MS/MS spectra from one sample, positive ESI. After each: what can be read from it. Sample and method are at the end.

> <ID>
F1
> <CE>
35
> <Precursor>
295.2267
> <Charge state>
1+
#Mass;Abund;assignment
277.216;1.000;C18H29O2+ loss of H2O
295.226;0.958;C18H31O3+ (precursor)
81.070;0.547;C6H9+
71.086;0.536;C5H11+
151.112;0.521;C10H15O+ loss of C8H16O2
67.055;0.510;C5H7+
93.070;0.454;C7H9+
95.086;0.432;C7H11+
99.081;0.425;C6H11O+ loss of C12H20O2
109.102;0.388;C8H13+ loss of C10H18O3
95.050;0.383;C6H7O+
121.101;0.342;C9H13+ loss of C9H18O3
107.086;0.299;C8H11+ loss of C10H20O3
69.071;0.283;C5H9+
79.055;0.279;C6H7+
165.128;0.269;C11H17O+ loss of C7H14O2
91.055;0.240;C7H7+
97.102;0.223;C7H13+ loss of C11H18O3
55.055;0.215;C4H7+
135.117;0.204;C10H15+ loss of C8H16O3
83.086;0.202;C6H11+
137.096;0.194;C9H13O+ loss of C9H18O2
105.070;0.167;C8H9+ loss of C10H22O3
163.112;0.160;C11H15O+ loss of C7H16O2
119.086;0.156;C9H11+ loss of C9H20O3
81.034;0.156;C5H5O+
83.050;0.147;C5H7O+
113.096;0.142;C7H13O+ loss of C11H18O2
Call: Composition C18H31O3+; not identified further.

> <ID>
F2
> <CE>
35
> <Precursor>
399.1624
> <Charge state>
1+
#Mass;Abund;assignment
399.162;1.000;C17H28NaO9+ (precursor)
295.115;0.877;C13H20NaO6+ loss of C4H8O3
209.078;0.785;C9H14NaO4+ loss of C8H14O5
213.073;0.514;C8H14NaO5+ loss of C9H14O4
299.110;0.362;C12H20NaO7+ loss of C5H8O2
195.063;0.190;C8H12NaO4+
127.037;0.054;C4H8NaO3+
Call: Likely formula C17H28O9 ([M+Na]+, ion C17H28NaO9+). Class: Carboxylic acids and derivatives.
Candidates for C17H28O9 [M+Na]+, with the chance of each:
  COC(=O)CC(C)OC(=O)CC(C)OC(=O)CC(C)OC(=O)CC(C)O (in silico): 20%
  not listed: 80%

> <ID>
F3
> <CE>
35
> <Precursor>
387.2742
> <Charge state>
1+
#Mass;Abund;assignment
95.086;1.000;C7H11+
121.101;0.717;C9H13+
81.071;0.667;C6H9+
93.070;0.664;C7H9+
85.102;0.592;C6H13+
277.216;0.552;C18H29O2+ loss of C3H10O4
139.112;0.540;C9H15O+
113.096;0.503;C7H13O+
67.055;0.435;C5H7+
69.071;0.425;C5H9+
79.055;0.368;C6H7+
295.226;0.347;
97.102;0.313;C7H13+
107.086;0.259;C8H11+
165.128;0.231;C11H17O+
147.117;0.225;C11H15+
203.128;0.211;C10H19O4+ loss of C11H20O2
97.065;0.210;C6H9O+
91.055;0.205;C7H7+
109.102;0.195;C8H13+
119.086;0.182;C9H11+
133.101;0.174;C10H13+
135.117;0.168;C10H15+
57.034;0.156;C3H5O+
55.055;0.153;C4H7+
105.070;0.152;C8H9+
99.081;0.150;C6H11O+
83.086;0.145;C6H11+
Call: Composition C21H39O6+; not identified further.

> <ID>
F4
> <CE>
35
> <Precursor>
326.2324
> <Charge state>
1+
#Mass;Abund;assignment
95.086;1.000;C7H11+
109.101;0.902;C8H13+
81.070;0.666;C6H9+
123.117;0.484;C9H15+
97.101;0.353;C7H13+
189.164;0.333;C14H21+ loss of C4H11NO4
179.179;0.314;C13H23+ loss of C5H9NO4
67.055;0.308;C5H7+
102.055;0.263;C4H8NO2+
83.086;0.240;C6H11+
207.174;0.199;C14H23O+ loss of C4H9NO3
85.102;0.177;C6H13+
69.071;0.169;C5H9+
113.096;0.149;C7H13O+
326.232;0.129;C18H32NO4+ (precursor)
74.061;0.125;C3H8NO+
133.101;0.124;C10H13+ loss of C8H19NO4
55.055;0.100;C4H7+
107.086;0.099;C8H11+
56.050;0.092;C3H6N+
93.070;0.081;C7H9+
147.117;0.077;C11H15+ loss of C7H17NO4
119.085;0.076;C9H11+
121.101;0.072;C9H13+
57.070;0.069;C4H9+
137.096;0.064;C9H13O+ loss of C9H19NO3
91.055;0.063;C7H7+
137.133;0.061;C10H17+ loss of C8H15NO4
Call: Likely formula C18H31NO4 ([M+H]+, ion C18H32NO4+).

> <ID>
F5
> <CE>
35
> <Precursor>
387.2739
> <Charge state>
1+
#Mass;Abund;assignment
95.086;1.000;C7H11+
121.101;0.963;C9H13+
113.096;0.787;C7H13O+
85.102;0.747;C6H13+
93.070;0.736;C7H9+
277.216;0.720;C18H29O2+ loss of C3H10O4
81.070;0.712;C6H9+
139.112;0.672;C9H15O+
69.071;0.521;C5H9+
67.055;0.430;C5H7+
79.055;0.378;C6H7+
295.226;0.369;C18H31O3+ loss of C3H8O3
107.086;0.364;C8H11+
97.102;0.313;C7H13+
109.101;0.308;C8H13+
147.117;0.276;C11H15+
203.128;0.274;C10H19O4+ loss of C11H20O2
165.127;0.251;C11H17O+
57.034;0.232;C3H5O+
55.055;0.230;C4H7+
99.081;0.229;C6H11O+
149.096;0.227;C10H13O+
57.071;0.213;C4H9+
105.070;0.211;C8H9+
135.117;0.211;C10H15+
97.065;0.204;C6H9O+
125.096;0.200;C8H13O+
183.138;0.199;C11H19O2+
Call: Composition C21H39O6+; not identified further.

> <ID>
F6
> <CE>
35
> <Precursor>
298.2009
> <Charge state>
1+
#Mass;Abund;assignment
280.190;1.000;C16H26NO3+ loss of H2O
252.195;0.567;C15H26NO2+ loss of CH2O2
95.086;0.323;C7H11+
81.070;0.313;C6H9+
83.086;0.251;C6H11+
262.180;0.232;C16H24NO2+ loss of 2 H2O
121.101;0.208;C9H13+ loss of C7H15NO4
97.102;0.194;C7H13+
107.086;0.192;C8H11+ loss of C8H17NO4
69.071;0.164;C5H9+
163.148;0.153;C12H19+ loss of C4H9NO4
93.070;0.148;C7H9+
55.055;0.126;C4H7+
67.055;0.120;C5H7+
234.185;0.106;C15H24NO+ loss of CH2O2 + H2O
79.055;0.089;C6H7+
97.065;0.088;C6H9O+
109.101;0.087;C8H13+ loss of C8H15NO4
72.045;0.075;C3H6NO+
119.086;0.075;C9H11+ loss of C7H17NO4
250.180;0.070;C15H24NO2+ loss of CH4O2
111.081;0.065;C7H11O+ loss of C9H17NO3
133.101;0.057;C10H13+ loss of C6H15NO4
224.201;0.051;C14H26NO+ loss of C2H2O3
189.164;0.048;C14H21+ loss of C2H7NO4
57.071;0.046;C4H9+
105.070;0.045;C8H9+ loss of C8H19NO4
131.085;0.043;C10H11+ loss of C6H17NO4
Call: Likely formula C16H27NO4 ([M+H]+, ion C16H28NO4+).
Candidates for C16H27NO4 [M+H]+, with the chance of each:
  12-oxo-N-[(3S)-2-oxooxolan-3-yl]dodecanamide, O=CCCCCCCCCCCC(=O)NC1CCOC1=O: 7%
  12-[(4S)-4-amino-5-oxooxolan-3-yl]-12-oxododecanal, NC1C(=O)OCC1C(=O)CCCCCCCCCCC=O: 3%
  not listed: 90%

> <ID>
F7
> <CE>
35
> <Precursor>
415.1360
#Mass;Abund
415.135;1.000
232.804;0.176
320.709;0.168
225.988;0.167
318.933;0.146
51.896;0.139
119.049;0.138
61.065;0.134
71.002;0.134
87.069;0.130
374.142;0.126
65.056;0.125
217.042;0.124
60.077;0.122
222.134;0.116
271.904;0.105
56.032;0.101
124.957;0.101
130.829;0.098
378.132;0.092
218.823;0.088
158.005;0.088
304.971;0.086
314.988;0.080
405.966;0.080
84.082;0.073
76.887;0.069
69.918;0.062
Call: No annotation.

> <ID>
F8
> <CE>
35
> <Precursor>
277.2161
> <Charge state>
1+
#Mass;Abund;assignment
277.216;1.000;C18H29O2+ (precursor)
95.050;0.851;C6H7O+ loss of C12H22O
93.070;0.554;C7H9+ loss of C11H20O2
151.112;0.546;C10H15O+ loss of C8H14O
81.070;0.495;C6H9+ loss of C12H20O2
107.086;0.337;C8H11+ loss of C10H18O2
67.055;0.331;C5H7+
95.086;0.320;C7H11+ loss of C11H18O2
79.055;0.286;C6H7+ loss of C12H22O2
121.101;0.245;C9H13+ loss of C9H16O2
135.117;0.210;C10H15+ loss of C8H14O2
133.101;0.204;C10H13+ loss of C8H16O2
91.055;0.186;C7H7+ loss of C11H22O2
163.112;0.186;C11H15O+ loss of C7H14O
119.086;0.180;C9H11+ loss of C9H18O2
109.101;0.176;C8H13+ loss of C10H16O2
69.071;0.174;C5H9+
71.086;0.172;C5H11+
105.070;0.163;C8H9+ loss of C10H20O2
221.154;0.131;C14H21O2+ loss of C4H8
147.117;0.129;C11H15+ loss of C7H14O2
165.127;0.124;C11H17O+ loss of C7H12O
145.101;0.124;C11H13+ loss of C7H16O2
99.081;0.124;C6H11O+ loss of C12H18O
149.132;0.123;C11H17+ loss of C7H12O2
109.065;0.117;C7H9O+ loss of C11H20O
259.206;0.113;C18H27O+ loss of H2O
55.055;0.106;C4H7+
Call: Composition C18H29O2+; not identified further.
